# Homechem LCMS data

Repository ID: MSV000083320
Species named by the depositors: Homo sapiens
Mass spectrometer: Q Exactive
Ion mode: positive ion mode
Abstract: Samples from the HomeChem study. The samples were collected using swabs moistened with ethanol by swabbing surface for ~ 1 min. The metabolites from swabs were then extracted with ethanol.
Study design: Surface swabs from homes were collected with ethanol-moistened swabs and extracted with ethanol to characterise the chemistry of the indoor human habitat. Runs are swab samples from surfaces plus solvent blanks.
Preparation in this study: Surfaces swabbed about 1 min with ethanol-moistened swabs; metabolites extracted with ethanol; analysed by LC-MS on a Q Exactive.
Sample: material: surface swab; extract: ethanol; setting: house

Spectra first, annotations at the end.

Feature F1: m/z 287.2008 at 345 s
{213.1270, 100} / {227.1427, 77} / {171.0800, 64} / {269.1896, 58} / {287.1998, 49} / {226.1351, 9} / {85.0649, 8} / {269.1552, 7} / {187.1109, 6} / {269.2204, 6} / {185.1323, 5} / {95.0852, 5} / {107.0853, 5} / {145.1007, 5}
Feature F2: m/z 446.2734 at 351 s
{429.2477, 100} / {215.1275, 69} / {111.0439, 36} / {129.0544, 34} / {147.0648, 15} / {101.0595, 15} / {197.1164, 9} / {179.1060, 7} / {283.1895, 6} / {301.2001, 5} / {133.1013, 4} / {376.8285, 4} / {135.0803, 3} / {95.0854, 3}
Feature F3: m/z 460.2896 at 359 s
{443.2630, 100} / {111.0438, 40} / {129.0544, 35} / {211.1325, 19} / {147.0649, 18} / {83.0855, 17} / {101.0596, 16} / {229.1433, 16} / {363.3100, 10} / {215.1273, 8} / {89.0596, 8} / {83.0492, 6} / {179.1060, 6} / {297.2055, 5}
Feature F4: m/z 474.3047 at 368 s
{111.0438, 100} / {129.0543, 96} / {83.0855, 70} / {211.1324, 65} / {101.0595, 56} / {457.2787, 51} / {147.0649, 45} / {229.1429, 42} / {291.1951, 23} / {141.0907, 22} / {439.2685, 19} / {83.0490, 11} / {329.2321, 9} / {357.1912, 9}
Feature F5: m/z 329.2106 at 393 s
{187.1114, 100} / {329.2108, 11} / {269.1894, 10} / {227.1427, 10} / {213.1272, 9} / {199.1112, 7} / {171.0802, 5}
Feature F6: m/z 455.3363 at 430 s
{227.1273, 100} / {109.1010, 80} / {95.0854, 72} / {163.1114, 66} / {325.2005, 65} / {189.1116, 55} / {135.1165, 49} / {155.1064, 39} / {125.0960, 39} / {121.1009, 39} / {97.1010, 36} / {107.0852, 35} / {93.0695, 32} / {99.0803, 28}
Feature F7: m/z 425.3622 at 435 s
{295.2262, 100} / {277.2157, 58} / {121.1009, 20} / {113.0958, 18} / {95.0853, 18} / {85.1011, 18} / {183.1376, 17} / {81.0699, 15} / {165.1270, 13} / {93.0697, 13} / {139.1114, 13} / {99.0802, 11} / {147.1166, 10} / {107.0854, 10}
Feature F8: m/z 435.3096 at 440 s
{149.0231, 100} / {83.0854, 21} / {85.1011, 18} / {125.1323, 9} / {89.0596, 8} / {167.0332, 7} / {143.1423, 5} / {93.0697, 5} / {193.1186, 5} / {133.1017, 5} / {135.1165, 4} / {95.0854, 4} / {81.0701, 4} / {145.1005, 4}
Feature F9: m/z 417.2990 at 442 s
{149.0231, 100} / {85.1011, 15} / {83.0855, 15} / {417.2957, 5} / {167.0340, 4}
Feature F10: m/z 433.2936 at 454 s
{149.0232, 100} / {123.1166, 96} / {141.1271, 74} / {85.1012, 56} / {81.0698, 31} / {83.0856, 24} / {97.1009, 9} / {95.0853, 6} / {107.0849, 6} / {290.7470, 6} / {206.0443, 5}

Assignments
F1 (287.2008): The ion is C19H27O2+. Likely class: Prenol lipids.
Peak assignments: 287.1998 C19H27O2+ (precursor); 269.1896 C19H25O+ (H2O lost); 227.1427 C16H19O+ (C3H8O lost); 213.1270 C15H17O+ (C4H10O lost); 187.1109 C13H15O+; 185.1323 C14H17+; 171.0800 C12H11O+; 145.1007 C11H13+; 107.0853 C8H11+; 95.0852 C7H11+; 85.0649 C5H9O+
F2 (446.2734): The ion is C22H40NO8+.
Peak assignments: 429.2477 C22H37O8+ (NH3 lost); 301.2001 C16H29O5+; 283.1895 C16H27O4+; 215.1275 C11H19O4+; 197.1164 C11H17O3+; 179.1060 C11H15O2+; 147.0648 C6H11O4+; 129.0544 C6H9O3+; 111.0439 C6H7O2+; 101.0595 C5H9O2+
F3 (460.2896): Ion C23H42NO8+, likely [M+NH4]+ of C23H38O8; structure open.
Peak assignments: 443.2630 C23H39O8+ (NH3 lost); 297.2055 C17H29O4+; 229.1433 C12H21O4+; 215.1273 C11H19O4+; 211.1325 C12H19O3+; 179.1060 C11H15O2+; 147.0649 C6H11O4+; 129.0544 C6H9O3+; 111.0438 C6H7O2+; 101.0596 C5H9O2+; 89.0596 C4H9O2+; 83.0855 C6H11+; 83.0492 C5H7O+
Possible structures for C23H38O8 [M+NH4]+ (probability): 0.10 CC1(C)COC(=O)CCCCC(=O)OCCCCCCOC(=O)CCCCC(=O)OC1; 0.90 other
F4 (474.3047): Ion C24H44NO8+, likely [M+NH4]+ of C24H40O8; structure open.
Peak assignments: 457.2787 C24H41O8+ (NH3 lost); 439.2685 C24H39O7+ (H2O + NH3 lost); 357.1912 C18H29O7+; 329.2321 C18H33O5+; 229.1429 C12H21O4+; 211.1324 C12H19O3+; 147.0649 C6H11O4+; 141.0907 C8H13O2+; 129.0543 C6H9O3+; 111.0438 C6H7O2+; 101.0595 C5H9O2+; 83.0855 C6H11+; 83.0490 C5H7O+
Possible structures for C24H40O8 [M+NH4]+ (probability): 0.13 O=C1CCCCC(=O)OCCCCCCOC(=O)CCCCC(=O)OCCCCCCO1 (in silico); 0.87 other
F5 (329.2106): The ion is C21H29O3+. Likely class: Prenol lipids.
Peak assignments: 329.2108 C21H29O3+ (precursor); 269.1894 C19H25O+ (C2H4O2 lost); 227.1427 C16H19O+; 213.1272 C15H17O+; 199.1112 C14H15O+; 187.1114 C13H15O+; 171.0802 C12H11O+
F6 (455.3363): Tentative composition C26H47O6+.
Peak assignments: 325.2005 C18H29O5+; 227.1273 C12H19O4+; 189.1116 C9H17O4+; 163.1114 C11H15O+; 155.1064 C9H15O2+; 135.1165 C10H15+; 125.0960 C8H13O+; 121.1009 C9H13+; 109.1010 C8H13+; 107.0852 C8H11+; 99.0803 C6H11O+; 97.1010 C7H13+; 95.0854 C7H11+; 93.0695 C7H9+
F7 (425.3622): Best formula C26H48O4 as [M+H]+; not identified further.
Peak assignments: 295.2262 C18H31O3+; 183.1376 C11H19O2+; 165.1270 C11H17O+; 147.1166 C11H15+; 139.1114 C9H15O+; 121.1009 C9H13+; 113.0958 C7H13O+; 107.0854 C8H11+; 99.0802 C6H11O+; 95.0853 C7H11+; 93.0697 C7H9+; 85.1011 C6H13+; 81.0699 C6H9+
F8 (435.3096): Tentative composition C26H43O5+. This ion alone may not settle the call.
Peak assignments: 167.0332 C8H7O4+; 149.0231 C8H5O3+; 143.1423 C9H19O+; 135.1165 C10H15+; 133.1017 C10H13+; 125.1323 C9H17+; 95.0854 C7H11+; 93.0697 C7H9+; 85.1011 C6H13+; 83.0854 C6H11+; 81.0701 C6H9+
F9 (417.2990): Tentative composition C26H41O4+.
Peak assignments: 417.2957 C26H41O4+ (precursor); 167.0340 C8H7O4+; 149.0231 C8H5O3+; 85.1011 C6H13+; 83.0855 C6H11+
F10 (433.2936): Ion C26H41O5+, likely [M+H]+ of C26H40O5; structure open. Likely class: Benzene and substituted derivatives.
Peak assignments: 149.0232 C8H5O3+; 141.1271 C9H17O+; 123.1166 C9H15+; 107.0849 C8H11+; 97.1009 C7H13+; 95.0853 C7H11+; 85.1012 C6H13+; 83.0856 C6H11+; 81.0698 C6H9+
